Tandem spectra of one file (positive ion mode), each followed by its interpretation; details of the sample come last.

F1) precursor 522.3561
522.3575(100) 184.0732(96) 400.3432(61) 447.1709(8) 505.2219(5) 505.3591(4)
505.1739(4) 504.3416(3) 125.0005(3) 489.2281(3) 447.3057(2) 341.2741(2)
Main product ions: 400.3432 C23H46NO4+, 184.0732 C5H15NO4P+. Ion formula C26H53NO7P+; adduct and structure open. Estimated probability 0.99. RT 1.5 min.

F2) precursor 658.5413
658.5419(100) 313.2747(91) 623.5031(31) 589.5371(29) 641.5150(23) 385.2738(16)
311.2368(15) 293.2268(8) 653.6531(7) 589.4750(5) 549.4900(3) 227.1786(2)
Fragment formulas: 623.5031 C41H67O4+, 313.2747 C19H37O3+. Level 3: DG 16:0_22:6 | C41H68O5 | [M+NH4]+. RT 7.4 min.

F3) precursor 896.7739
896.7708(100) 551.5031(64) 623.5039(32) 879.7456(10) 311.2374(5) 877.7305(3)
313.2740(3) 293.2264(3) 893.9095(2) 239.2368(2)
Main product ions: 879.7456 C57H99O6+, 623.5039 C41H67O4+, 551.5031 C35H67O4+. Level 3: TG 54:6 | C57H98O6 | [M+NH4]+. RT 10.2 min.

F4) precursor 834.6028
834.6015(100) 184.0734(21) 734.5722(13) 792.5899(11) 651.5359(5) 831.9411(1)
Fragment formulas: 792.5899 C46H83NO7P+, 184.0734 C5H15NO4P+. Lipid: PC 40:6 (C48H84NO8P, [M+H]+). RT 6.4 min.

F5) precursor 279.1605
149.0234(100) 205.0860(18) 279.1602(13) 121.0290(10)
Fragment formulas: 205.0860 C12H13O3+, 149.0234 C8H5O3+, 121.0290 C7H5O2+. Likely formula C16H22O4 ([M+H]+, ion C16H23O4+). Likely class: Benzene and substituted derivatives. Estimated probability 0.91. RT 7.8 min.
Ranked candidates for C16H22O4 [M+H]+: Octyl hydrogen phthalate, CCCCCCCCOC(=O)c1ccccc1C(=O)O: 30%; Dibutyl phthalate, CCCCOC(=O)c1ccccc1C(=O)OCCCC: 16%; Diisobutyl phthalate, CC(C)COC(=O)c1ccccc1C(=O)OCC(C)C: 5%; something else: 49%

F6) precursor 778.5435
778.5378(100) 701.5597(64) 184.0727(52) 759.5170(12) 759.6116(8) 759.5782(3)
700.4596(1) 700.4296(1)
Lipid: PC 36:6 (C44H76NO8P, [M+H]+). Sum composition; the individual chains are not resolved. RT 5.2 min.

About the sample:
Organism or sample type: Mus musculus
Material: retinal tissue
Time: 1 year old
Genotype: Abca1/Abcg1 double knockout, rod specific
Study: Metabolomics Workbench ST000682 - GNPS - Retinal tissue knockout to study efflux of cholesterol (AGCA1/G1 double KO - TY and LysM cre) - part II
Tags: Metabolomics Workbench, ST000682, MS analysis
